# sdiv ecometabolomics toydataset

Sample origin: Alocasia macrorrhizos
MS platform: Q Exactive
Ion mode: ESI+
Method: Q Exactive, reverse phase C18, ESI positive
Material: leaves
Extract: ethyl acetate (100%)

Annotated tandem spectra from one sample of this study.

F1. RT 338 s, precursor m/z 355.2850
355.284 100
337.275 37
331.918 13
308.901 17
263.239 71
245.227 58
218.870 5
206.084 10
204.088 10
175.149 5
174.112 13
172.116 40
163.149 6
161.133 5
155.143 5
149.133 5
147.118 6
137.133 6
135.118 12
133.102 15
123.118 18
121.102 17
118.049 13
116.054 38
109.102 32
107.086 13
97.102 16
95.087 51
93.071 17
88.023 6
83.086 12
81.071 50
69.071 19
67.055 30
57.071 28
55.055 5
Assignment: Level 3: C21H38O4 | [M+H]+ | MG 18:2 or isomer. Belongs to monoacylglycerol.
Peak assignments: 355.284 C21H39O4+ (precursor) | 337.275 C21H37O3+ (loss of H2O) | 263.239 C18H31O+ (loss of C3H8O3) | 245.227 C18H29+ | 175.149 C13H19+ | 163.149 C12H19+ | 161.133 C12H17+ | 155.143 C10H19O+ | 149.133 C11H17+ | 147.118 C11H15+ | 137.133 C10H17+ | 135.118 C10H15+ | 133.102 C10H13+ | 123.118 C9H15+ | 121.102 C9H13+ | 109.102 C8H13+ | 107.086 C8H11+ | 97.102 C7H13+ | 95.087 C7H11+ | 93.071 C7H9+ | 83.086 C6H11+ | 81.071 C6H9+

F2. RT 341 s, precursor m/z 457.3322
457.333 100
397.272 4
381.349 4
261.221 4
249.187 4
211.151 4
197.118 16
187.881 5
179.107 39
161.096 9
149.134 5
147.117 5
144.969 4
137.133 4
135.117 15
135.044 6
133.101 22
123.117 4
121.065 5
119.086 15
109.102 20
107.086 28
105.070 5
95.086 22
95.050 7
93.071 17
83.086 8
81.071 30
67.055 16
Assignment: The ion is C29H45O4+.
Peak assignments: 457.333 C29H45O4+ (precursor) | 397.272 C26H37O3+ (loss of C3H8O) | 261.221 C18H29O+ | 249.187 C16H25O2+ | 211.151 C16H19+ | 197.118 C11H17O3+ | 179.107 C11H15O2+ | 161.096 C11H13O+ | 149.134 C11H17+ | 147.117 C11H15+ | 137.133 C10H17+ | 135.117 C10H15+ | 135.044 C8H7O2+ | 133.101 C10H13+ | 123.117 C9H15+ | 121.065 C8H9O+ | 119.086 C9H11+ | 109.102 C8H13+ | 107.086 C8H11+ | 105.070 C8H9+ | 95.086 C7H11+ | 95.050 C6H7O+ | 93.071 C7H9+ | 83.086 C6H11+ | 81.071 C6H9+ | 67.055 C5H7+

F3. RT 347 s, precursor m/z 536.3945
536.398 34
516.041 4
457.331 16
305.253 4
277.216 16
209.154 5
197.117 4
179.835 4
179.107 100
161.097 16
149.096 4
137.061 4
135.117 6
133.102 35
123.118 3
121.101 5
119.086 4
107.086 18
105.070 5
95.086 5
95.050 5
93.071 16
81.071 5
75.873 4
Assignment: The ion is C31H54NO6+.
Peak assignments: 536.398 C31H54NO6+ (precursor) | 457.331 C29H45O4+ (loss of C2H9NO2) | 277.216 C18H29O2+ | 209.154 C13H21O2+ | 197.117 C11H17O3+ | 179.107 C11H15O2+ | 161.097 C11H13O+ | 149.096 C10H13O+ | 135.117 C10H15+ | 133.102 C10H13+ | 121.101 C9H13+ | 107.086 C8H11+ | 105.070 C8H9+ | 95.086 C7H11+ | 95.050 C6H7O+ | 93.071 C7H9+ | 81.071 C6H9+

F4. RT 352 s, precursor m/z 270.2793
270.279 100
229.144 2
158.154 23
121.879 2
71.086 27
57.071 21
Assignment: C17H36NO+; most likely C17H35NO as [M+H]+. No structure assigned.
Chance of each structure for C17H35NO [M+H]+: N,N-bis(2-ethylhexyl)formamide, CCCCC(CC)CN(C=O)CC(CC)CCCC 0.28 | N,N-dioctylformamide, CCCCCCCCN(C=O)CCCCCCCC 0.06 | N-octylnonanamide, CCCCCCCCNC(=O)CCCCCCCC 0.04 | other 0.62
Peak assignments: 270.279 C17H36NO+ (precursor) | 158.154 C9H20NO+ | 71.086 C5H11+ | 57.071 C4H9+

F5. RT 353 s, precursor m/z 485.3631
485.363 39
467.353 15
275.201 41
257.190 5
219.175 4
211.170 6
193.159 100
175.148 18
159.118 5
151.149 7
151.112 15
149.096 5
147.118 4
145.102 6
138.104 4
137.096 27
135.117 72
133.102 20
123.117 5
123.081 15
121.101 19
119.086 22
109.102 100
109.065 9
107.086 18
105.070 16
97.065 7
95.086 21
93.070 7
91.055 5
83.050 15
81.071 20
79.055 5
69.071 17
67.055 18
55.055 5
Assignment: The ion is C31H49O4+.
Peak assignments: 485.363 C31H49O4+ (precursor) | 467.353 C31H47O3+ (loss of H2O) | 275.201 C18H27O2+ | 257.190 C18H25O+ | 219.175 C15H23O+ | 211.170 C13H23O2+ | 193.159 C13H21O+ | 175.148 C13H19+ | 159.118 C12H15+ | 151.149 C11H19+ | 151.112 C10H15O+ | 149.096 C10H13O+ | 147.118 C11H15+ | 145.102 C11H13+ | 137.096 C9H13O+ | 135.117 C10H15+ | 133.102 C10H13+ | 123.117 C9H15+ | 123.081 C8H11O+ | 121.101 C9H13+ | 119.086 C9H11+ | 109.102 C8H13+ | 109.065 C7H9O+ | 107.086 C8H11+ | 105.070 C8H9+ | 97.065 C6H9O+ | 95.086 C7H11+ | 93.070 C7H9+ | 91.055 C7H7+ | 83.050 C5H7O+ | 81.071 C6H9+ | 79.055 C6H7+ | 69.071 C5H9+ | 67.055 C5H7+ | 55.055 C4H7+

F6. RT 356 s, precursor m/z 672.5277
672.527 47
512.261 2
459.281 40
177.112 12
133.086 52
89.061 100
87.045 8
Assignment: C34H74NO11+; most likely C34H70O11 as [M+NH4]+. No structure assigned. Likely class: Organooxygen compounds.
Chance of each structure for C34H70O11 [M+NH4]+: CCCCCCCCCCCCCCOCCOCCOCCOCCOCCOCCOCCOCCOCCOCCO 0.28 | CCCCCCCCCCCCC(C)OCCOCCOCCOCCOCCOCCOCCOCCOCCOCCO (in silico) 0.05 | other 0.67
Peak assignments: 672.527 C34H74NO11+ (precursor) | 459.281 C20H43O11+ | 177.112 C8H17O4+ | 133.086 C6H13O3+ | 89.061 C4H9O2+ | 87.045 C4H7O2+

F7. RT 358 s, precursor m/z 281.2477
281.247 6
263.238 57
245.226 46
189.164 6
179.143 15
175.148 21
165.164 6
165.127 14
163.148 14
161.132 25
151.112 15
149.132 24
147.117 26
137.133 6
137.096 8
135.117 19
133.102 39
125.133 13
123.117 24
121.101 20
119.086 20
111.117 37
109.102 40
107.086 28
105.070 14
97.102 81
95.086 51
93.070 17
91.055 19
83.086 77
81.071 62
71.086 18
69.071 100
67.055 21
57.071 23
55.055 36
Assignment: The ion is C18H33O2+. Likely class: Fatty Acyls.
Peak assignments: 281.247 C18H33O2+ (precursor) | 263.238 C18H31O+ (loss of H2O) | 245.226 C18H29+ (loss of 2 H2O) | 179.143 C12H19O+ | 165.164 C12H21+ | 165.127 C11H17O+ | 163.148 C12H19+ | 151.112 C10H15O+ | 149.132 C11H17+ | 147.117 C11H15+ | 137.133 C10H17+ | 137.096 C9H13O+ | 135.117 C10H15+ | 133.102 C10H13+ | 125.133 C9H17+ | 123.117 C9H15+ | 121.101 C9H13+ | 119.086 C9H11+ | 111.117 C8H15+ | 109.102 C8H13+ | 107.086 C8H11+ | 105.070 C8H9+ | 97.102 C7H13+ | 95.086 C7H11+ | 93.070 C7H9+ | 91.055 C7H7+ | 83.086 C6H11+ | 81.071 C6H9+ | 71.086 C5H11+ | 69.071 C5H9+ | 67.055 C5H7+ | 57.071 C4H9+ | 55.055 C4H7+

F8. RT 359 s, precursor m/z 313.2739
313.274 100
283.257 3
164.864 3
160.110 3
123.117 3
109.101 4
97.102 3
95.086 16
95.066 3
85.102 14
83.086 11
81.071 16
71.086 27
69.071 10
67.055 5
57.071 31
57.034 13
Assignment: The ion is C19H37O3+. Likely class: Glycerolipids.
Peak assignments: 313.274 C19H37O3+ (precursor) | 123.117 C9H15+ | 109.101 C8H13+ | 97.102 C7H13+ | 95.086 C7H11+ | 85.102 C6H13+ | 83.086 C6H11+ | 81.071 C6H9+ | 71.086 C5H11+ | 69.071 C5H9+ | 67.055 C5H7+ | 57.071 C4H9+ | 57.034 C3H5O+

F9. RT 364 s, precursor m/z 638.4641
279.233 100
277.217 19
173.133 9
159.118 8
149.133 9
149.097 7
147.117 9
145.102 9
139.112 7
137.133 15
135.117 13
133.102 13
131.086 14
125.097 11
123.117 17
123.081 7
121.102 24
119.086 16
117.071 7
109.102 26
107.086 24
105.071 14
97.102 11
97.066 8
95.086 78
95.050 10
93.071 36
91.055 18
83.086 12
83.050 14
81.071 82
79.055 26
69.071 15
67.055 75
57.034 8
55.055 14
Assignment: C36H64NO8+; most likely C36H60O8 as [M+NH4]+. No structure assigned.
Peak assignments: 279.233 C18H31O2+ | 277.217 C18H29O2+ | 173.133 C13H17+ | 159.118 C12H15+ | 149.133 C11H17+ | 149.097 C10H13O+ | 147.117 C11H15+ | 145.102 C11H13+ | 139.112 C9H15O+ | 137.133 C10H17+ | 135.117 C10H15+ | 133.102 C10H13+ | 131.086 C10H11+ | 125.097 C8H13O+ | 123.117 C9H15+ | 123.081 C8H11O+ | 121.102 C9H13+ | 119.086 C9H11+ | 117.071 C9H9+ | 109.102 C8H13+ | 107.086 C8H11+ | 105.071 C8H9+ | 97.102 C7H13+ | 97.066 C6H9O+ | 95.086 C7H11+ | 95.050 C6H7O+ | 93.071 C7H9+ | 91.055 C7H7+ | 83.086 C6H11+ | 83.050 C5H7O+ | 81.071 C6H9+ | 79.055 C6H7+ | 69.071 C5H9+ | 67.055 C5H7+ | 57.034 C3H5O+ | 55.055 C4H7+

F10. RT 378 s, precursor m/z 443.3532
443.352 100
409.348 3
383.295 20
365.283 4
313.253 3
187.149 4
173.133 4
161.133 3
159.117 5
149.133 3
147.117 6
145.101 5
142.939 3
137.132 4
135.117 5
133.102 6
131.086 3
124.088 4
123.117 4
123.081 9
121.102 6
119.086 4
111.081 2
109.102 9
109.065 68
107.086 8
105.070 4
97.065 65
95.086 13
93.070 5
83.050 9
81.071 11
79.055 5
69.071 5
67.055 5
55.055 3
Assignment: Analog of testosterone enanthate (CCCCCCC(=O)OC1CCC2C3CCC4=CC(=O)CCC4(C)C3CCC12C); mass difference +42.0470, +C3H6. 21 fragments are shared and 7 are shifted. Formula C29H46O3, [M+H]+. The formula is firmer than the structure.
Peak assignments: 443.352 C29H47O3+ (precursor) | 187.149 C14H19+ | 173.133 C13H17+ | 161.133 C12H17+ | 159.117 C12H15+ | 149.133 C11H17+ | 147.117 C11H15+ | 145.101 C11H13+ | 137.132 C10H17+ | 135.117 C10H15+ | 133.102 C10H13+ | 131.086 C10H11+ | 123.117 C9H15+ | 123.081 C8H11O+ | 121.102 C9H13+ | 119.086 C9H11+ | 109.102 C8H13+ | 109.065 C7H9O+ | 107.086 C8H11+ | 105.070 C8H9+ | 97.065 C6H9O+ | 95.086 C7H11+ | 93.070 C7H9+ | 83.050 C5H7O+ | 81.071 C6H9+ | 79.055 C6H7+ | 69.071 C5H9+ | 67.055 C5H7+ | 55.055 C4H7+

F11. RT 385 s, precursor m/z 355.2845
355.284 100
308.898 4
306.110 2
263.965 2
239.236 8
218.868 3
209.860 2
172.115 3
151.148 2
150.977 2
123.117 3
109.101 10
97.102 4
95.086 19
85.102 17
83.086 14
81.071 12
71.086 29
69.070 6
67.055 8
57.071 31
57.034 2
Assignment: The ion is C21H39O4+.
Peak assignments: 355.284 C21H39O4+ (precursor) | 239.236 C16H31O+ | 151.148 C11H19+ | 123.117 C9H15+ | 109.101 C8H13+ | 97.102 C7H13+ | 95.086 C7H11+ | 85.102 C6H13+ | 83.086 C6H11+ | 81.071 C6H9+ | 71.086 C5H11+ | 69.070 C5H9+ | 67.055 C5H7+ | 57.071 C4H9+ | 57.034 C3H5O+

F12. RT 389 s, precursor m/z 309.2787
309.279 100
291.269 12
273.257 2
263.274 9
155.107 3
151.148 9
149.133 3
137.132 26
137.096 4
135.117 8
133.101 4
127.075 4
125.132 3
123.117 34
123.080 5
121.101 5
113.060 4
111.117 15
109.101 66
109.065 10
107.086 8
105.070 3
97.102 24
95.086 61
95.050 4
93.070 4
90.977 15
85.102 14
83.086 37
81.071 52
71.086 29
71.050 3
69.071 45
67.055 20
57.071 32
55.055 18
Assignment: The ion is C20H37O2+. Likely class: Fatty Acyls.
Peak assignments: 309.279 C20H37O2+ (precursor) | 291.269 C20H35O+ (loss of H2O) | 263.274 C19H35+ (loss of CH2O2) | 151.148 C11H19+ | 149.133 C11H17+ | 137.132 C10H17+ | 137.096 C9H13O+ | 135.117 C10H15+ | 133.101 C10H13+ | 127.075 C7H11O2+ | 125.132 C9H17+ | 123.117 C9H15+ | 123.080 C8H11O+ | 121.101 C9H13+ | 113.060 C6H9O2+ | 111.117 C8H15+ | 109.101 C8H13+ | 109.065 C7H9O+ | 107.086 C8H11+ | 105.070 C8H9+ | 97.102 C7H13+ | 95.086 C7H11+ | 95.050 C6H7O+ | 93.070 C7H9+ | 85.102 C6H13+ | 83.086 C6H11+ | 81.071 C6H9+ | 71.086 C5H11+ | 69.071 C5H9+ | 67.055 C5H7+ | 57.071 C4H9+ | 55.055 C4H7+

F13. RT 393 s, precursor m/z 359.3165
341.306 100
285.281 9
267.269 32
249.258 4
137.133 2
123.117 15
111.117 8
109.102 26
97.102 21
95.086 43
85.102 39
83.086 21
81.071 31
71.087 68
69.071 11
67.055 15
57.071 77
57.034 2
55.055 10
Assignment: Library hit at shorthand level: MG 18:0 | C21H42O4 | [M+H]+. The spectrum gives chain length, not branching or attachment site. Belongs to monoacylglycerol.
Peak assignments: 341.306 C21H41O3+ (loss of H2O) | 285.281 C18H37O2+ (loss of C3H6O2) | 267.269 C18H35O+ (loss of C3H8O3) | 249.258 C18H33+ | 137.133 C10H17+ | 123.117 C9H15+ | 111.117 C8H15+ | 109.102 C8H13+ | 97.102 C7H13+ | 95.086 C7H11+ | 85.102 C6H13+ | 83.086 C6H11+ | 81.071 C6H9+ | 71.087 C5H11+ | 69.071 C5H9+ | 67.055 C5H7+ | 57.071 C4H9+ | 57.034 C3H5O+ | 55.055 C4H7+

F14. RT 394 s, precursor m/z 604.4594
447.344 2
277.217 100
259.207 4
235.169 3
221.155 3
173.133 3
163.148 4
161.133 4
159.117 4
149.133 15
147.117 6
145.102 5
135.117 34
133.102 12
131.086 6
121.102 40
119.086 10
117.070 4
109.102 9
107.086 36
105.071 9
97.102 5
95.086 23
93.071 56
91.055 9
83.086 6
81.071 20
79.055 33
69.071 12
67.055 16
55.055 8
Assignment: Best ion formula, uncertain: C36H62NO6+.
Peak assignments: 277.217 C18H29O2+ | 161.133 C12H17+ | 159.117 C12H15+ | 149.133 C11H17+ | 147.117 C11H15+ | 145.102 C11H13+ | 135.117 C10H15+ | 133.102 C10H13+ | 131.086 C10H11+ | 121.102 C9H13+ | 119.086 C9H11+ | 117.070 C9H9+ | 109.102 C8H13+ | 107.086 C8H11+ | 105.071 C8H9+ | 97.102 C7H13+ | 95.086 C7H11+ | 93.071 C7H9+ | 91.055 C7H7+ | 83.086 C6H11+ | 81.071 C6H9+ | 79.055 C6H7+ | 69.071 C5H9+ | 67.055 C5H7+ | 55.055 C4H7+

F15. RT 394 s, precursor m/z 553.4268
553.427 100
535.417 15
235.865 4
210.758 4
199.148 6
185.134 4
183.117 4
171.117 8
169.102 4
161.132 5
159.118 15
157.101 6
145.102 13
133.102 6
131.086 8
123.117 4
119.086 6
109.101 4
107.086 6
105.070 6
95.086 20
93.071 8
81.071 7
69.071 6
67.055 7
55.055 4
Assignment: Best ion formula, uncertain: C36H57O4+.
Peak assignments: 553.427 C36H57O4+ (precursor) | 535.417 C36H55O3+ (loss of H2O) | 199.148 C15H19+ | 185.134 C14H17+ | 183.117 C14H15+ | 171.117 C13H15+ | 169.102 C13H13+ | 161.132 C12H17+ | 159.118 C12H15+ | 157.101 C12H13+ | 145.102 C11H13+ | 133.102 C10H13+ | 131.086 C10H11+ | 123.117 C9H15+ | 119.086 C9H11+ | 109.101 C8H13+ | 107.086 C8H11+ | 105.070 C8H9+ | 95.086 C7H11+ | 93.071 C7H9+ | 81.071 C6H9+ | 69.071 C5H9+ | 67.055 C5H7+ | 55.055 C4H7+

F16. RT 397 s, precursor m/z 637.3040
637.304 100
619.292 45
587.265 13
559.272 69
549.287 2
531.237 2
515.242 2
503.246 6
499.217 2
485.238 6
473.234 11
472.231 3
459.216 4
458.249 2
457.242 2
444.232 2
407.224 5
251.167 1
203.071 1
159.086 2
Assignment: C37H41N4O6+; most likely C37H40N4O6 as [M+H]+. No structure assigned. Likely class: Tetrapyrroles and derivatives.
Peak assignments: 637.304 C37H41N4O6+ (precursor) | 619.292 C37H39N4O5+ (loss of H2O) | 587.265 C36H35N4O4+ (loss of CH6O2) | 559.272 C35H35N4O3+ (loss of C2H6O3)

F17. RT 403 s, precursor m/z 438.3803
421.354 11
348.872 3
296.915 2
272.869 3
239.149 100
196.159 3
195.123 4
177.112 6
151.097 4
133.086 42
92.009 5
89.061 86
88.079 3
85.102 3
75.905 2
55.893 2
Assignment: C23H52NO6+; most likely C23H48O6 as [M+NH4]+. No structure assigned. Likely class: Organooxygen compounds.
Chance of each structure for C23H48O6 [M+NH4]+: 2-[2-[2-[2-(2-tridecoxyethoxy)ethoxy]ethoxy]ethoxy]ethanol, CCCCCCCCCCCCCOCCOCCOCCOCCOCCO 0.30 | other 0.70
Peak assignments: 421.354 C23H49O6+ (loss of NH3) | 239.149 C10H23O6+

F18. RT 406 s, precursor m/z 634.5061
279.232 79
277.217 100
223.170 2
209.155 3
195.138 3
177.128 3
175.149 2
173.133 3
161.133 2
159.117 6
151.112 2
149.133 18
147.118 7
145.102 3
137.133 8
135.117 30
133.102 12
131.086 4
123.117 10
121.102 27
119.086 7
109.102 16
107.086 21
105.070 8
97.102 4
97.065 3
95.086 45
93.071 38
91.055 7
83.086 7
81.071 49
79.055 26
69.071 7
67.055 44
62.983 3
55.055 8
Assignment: C38H68NO6+; most likely C38H64O6 as [M+NH4]+. No structure assigned.
Peak assignments: 279.232 C18H31O2+ | 277.217 C18H29O2+ | 159.117 C12H15+ | 149.133 C11H17+ | 147.118 C11H15+ | 137.133 C10H17+ | 135.117 C10H15+ | 133.102 C10H13+ | 123.117 C9H15+ | 121.102 C9H13+ | 119.086 C9H11+ | 109.102 C8H13+ | 107.086 C8H11+ | 105.070 C8H9+ | 95.086 C7H11+ | 93.071 C7H9+ | 91.055 C7H7+ | 83.086 C6H11+ | 81.071 C6H9+ | 79.055 C6H7+ | 69.071 C5H9+ | 67.055 C5H7+ | 55.055 C4H7+
